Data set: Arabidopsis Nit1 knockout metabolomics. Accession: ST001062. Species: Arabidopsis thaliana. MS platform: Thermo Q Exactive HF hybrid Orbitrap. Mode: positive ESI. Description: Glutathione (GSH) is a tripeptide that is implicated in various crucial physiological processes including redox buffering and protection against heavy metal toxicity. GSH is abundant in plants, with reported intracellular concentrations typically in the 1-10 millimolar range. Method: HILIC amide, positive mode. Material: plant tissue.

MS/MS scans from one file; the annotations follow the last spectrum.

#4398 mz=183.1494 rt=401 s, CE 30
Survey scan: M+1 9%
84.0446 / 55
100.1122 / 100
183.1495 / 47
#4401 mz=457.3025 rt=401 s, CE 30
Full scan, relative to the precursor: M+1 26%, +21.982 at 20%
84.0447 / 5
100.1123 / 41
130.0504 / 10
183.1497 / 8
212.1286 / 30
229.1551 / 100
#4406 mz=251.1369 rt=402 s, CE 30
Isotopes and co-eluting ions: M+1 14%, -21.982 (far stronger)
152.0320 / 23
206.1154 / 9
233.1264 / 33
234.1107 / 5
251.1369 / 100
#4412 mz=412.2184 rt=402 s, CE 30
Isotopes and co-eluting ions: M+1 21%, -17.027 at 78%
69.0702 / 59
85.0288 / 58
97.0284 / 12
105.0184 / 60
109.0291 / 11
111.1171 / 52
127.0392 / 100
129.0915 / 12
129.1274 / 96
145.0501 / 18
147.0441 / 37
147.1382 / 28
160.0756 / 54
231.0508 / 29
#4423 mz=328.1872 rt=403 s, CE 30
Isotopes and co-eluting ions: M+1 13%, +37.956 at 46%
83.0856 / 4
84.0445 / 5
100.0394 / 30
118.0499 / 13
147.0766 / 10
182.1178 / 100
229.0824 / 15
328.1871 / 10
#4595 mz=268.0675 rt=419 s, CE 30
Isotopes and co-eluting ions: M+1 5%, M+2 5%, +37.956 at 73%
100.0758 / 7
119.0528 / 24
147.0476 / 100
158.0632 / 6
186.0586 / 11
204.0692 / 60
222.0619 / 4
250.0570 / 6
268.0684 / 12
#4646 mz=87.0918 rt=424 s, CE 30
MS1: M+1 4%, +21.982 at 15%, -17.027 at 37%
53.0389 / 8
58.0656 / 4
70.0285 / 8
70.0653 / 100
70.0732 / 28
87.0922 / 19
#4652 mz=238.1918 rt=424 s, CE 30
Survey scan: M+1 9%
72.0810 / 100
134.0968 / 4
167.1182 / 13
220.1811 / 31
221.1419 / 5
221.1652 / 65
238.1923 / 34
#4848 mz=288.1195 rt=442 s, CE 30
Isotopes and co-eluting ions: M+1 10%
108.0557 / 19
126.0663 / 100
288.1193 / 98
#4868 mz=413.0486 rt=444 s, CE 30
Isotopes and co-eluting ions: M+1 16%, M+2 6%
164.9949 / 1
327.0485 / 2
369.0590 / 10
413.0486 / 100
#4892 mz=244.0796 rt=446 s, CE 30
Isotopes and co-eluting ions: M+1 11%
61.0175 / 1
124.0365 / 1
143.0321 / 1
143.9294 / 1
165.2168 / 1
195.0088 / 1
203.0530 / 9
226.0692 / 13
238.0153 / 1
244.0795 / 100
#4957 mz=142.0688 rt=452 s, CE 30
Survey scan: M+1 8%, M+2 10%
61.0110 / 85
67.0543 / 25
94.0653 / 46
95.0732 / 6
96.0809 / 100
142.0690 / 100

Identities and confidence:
4398 (183.1494): Ion formula C10H19N2O+; adduct and structure open. May be an in-source fragment.
Fragment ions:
84.0446 C4H6NO+ (loss of C6H13N)
100.1122 C6H14N+ (loss of C4H5NO)
183.1495 C10H19N2O+ (precursor)
4401 (457.3025): Ion formula C22H41N4O6+; adduct and structure open. Class: Carboxylic acids and derivatives.
Fragment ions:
84.0447 C4H6NO+
100.1123 C6H14N+
130.0504 C5H8NO3+
183.1497 C10H19N2O+
212.1286 C11H18NO3+
229.1551 C11H21N2O3+
4406 (251.1369): Likely formula C11H20N2O3 ([M+Na]+, ion C11H20N2NaO3+). Class: Carboxylic acids and derivatives.
Ranked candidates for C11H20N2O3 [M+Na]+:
2-amino-5-(cyclohexylamino)-5-oxopentanoic acid, NC(CCC(=O)NC1CCCCC1)C(=O)O (0.21)
something else (0.79)
Fragment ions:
152.0320 C5H7NNaO3+ (loss of C6H13N)
206.1154 C10H17NNaO2+ (loss of CH3NO)
233.1264 C11H18N2NaO2+ (loss of H2O)
234.1107 C11H17NNaO3+ (loss of NH3)
251.1369 C11H20N2NaO3+ (precursor)
4412 (412.2184): Ion formula C17H34NO10+; adduct and structure open. Class: Fatty Acyls.
Fragment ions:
69.0702 C5H9+
85.0288 C4H5O2+
97.0284 C5H5O2+
105.0184 C3H5O4+
109.0291 C6H5O2+
111.1171 C8H15+
127.0392 C6H7O3+
129.0915 C7H13O2+
129.1274 C8H17O+
145.0501 C6H9O4+
147.0441 C9H7O2+
147.1382 C8H19O2+
160.0756 C10H10NO+
4423 (328.1872): Likely formula C15H25N3O5 ([M+H]+, ion C15H26N3O5+). Class: Carboxylic acids and derivatives.
Ranked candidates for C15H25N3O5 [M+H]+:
NC(=O)CCC(NC(=O)CCC(=O)NC1CCCCC1)C(=O)O (in silico) (0.22)
something else (0.78)
Fragment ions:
83.0856 C6H11+
84.0445 C4H6NO+
100.0394 C4H6NO2+
118.0499 C4H8NO3+
147.0766 C5H11N2O3+
182.1178 C10H16NO2+
229.0824 C9H13N2O5+ (loss of C6H13N)
328.1871 C15H26N3O5+ (precursor)
4595 (268.0675): Likely formula C9H17NO4S2 ([M+H]+, ion C9H18NO4S2+). Class: Carboxylic acids and derivatives.
Fragment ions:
100.0758 C5H10NO+
119.0528 C5H11OS+
147.0476 C6H11O2S+
158.0632 C7H12NOS+
186.0586 C8H12NO2S+ (loss of CH6O2S)
204.0692 C8H14NO3S+ (loss of CH4OS)
222.0619 C8H16NO2S2+ (loss of CH2O2)
250.0570 C9H16NO3S2+ (loss of H2O)
268.0684 C9H18NO4S2+ (precursor)
4646 (87.0918): Ion formula C4H11N2+; adduct and structure open. Another ion of the same compound would help confirm this.
Fragment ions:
58.0656 C3H8N+ (loss of CH3N)
70.0653 C4H8N+ (loss of NH3)
87.0922 C4H11N2+ (precursor)
4652 (238.1918): Likely formula C13H23N3O ([M+H]+, ion C13H24N3O+).
Fragment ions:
72.0810 C4H10N+
134.0968 C9H12N+
167.1182 C9H15N2O+ (loss of C4H9N)
220.1811 C13H22N3+ (loss of H2O)
221.1652 C13H21N2O+ (loss of NH3)
238.1923 C13H24N3O+ (precursor)
4848 (288.1195): Likely formula C11H17N3O6 ([M+H]+, ion C11H18N3O6+).
Fragment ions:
108.0557 C5H6N3+
126.0663 C5H8N3O+
288.1193 C11H18N3O6+ (precursor)
4868 (413.0486): Likely formula C15H18O11 ([M+K]+, ion C15H18KO11+). Another ion of the same compound would help confirm this.
Fragment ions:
164.9949 C6H6KO3+
327.0485 C12H16KO8+ (loss of C3H2O3)
369.0590 C14H18KO9+ (loss of CO2)
413.0486 C15H18KO11+ (precursor)
4892 (244.0796): Likely formula C8H15NO6 ([M+Na]+, ion C8H15NNaO6+). Class: Organooxygen compounds.
Ranked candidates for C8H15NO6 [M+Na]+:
N#CCC(O)C(O)C(O)C(O)C(O)CO (in silico) (0.15)
N-Acetyl-D-Mannosamine, CC(=O)NC(C=O)C(O)C(O)C(O)CO (0.13)
N-acetylglucosamine, CC(=O)NC1C(O)OC(CO)C(O)C1O (0.06)
something else (0.66)
Fragment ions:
124.0365 C4H7NNaO2+
143.0321 C4H8NaO4+
203.0530 C6H12NaO6+ (loss of C2H3N)
226.0692 C8H13NNaO5+ (loss of H2O)
244.0795 C8H15NNaO6+ (precursor)
4957 (142.0688): Ion formula C7H12NS+; adduct and structure open.
Fragment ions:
61.0110 C2H5S+ (loss of C5H7N)
67.0543 C5H7+ (loss of C2H5NS)
94.0653 C6H8N+ (loss of CH4S)
96.0809 C6H10N+ (loss of CH2S)
142.0690 C7H12NS+ (precursor)
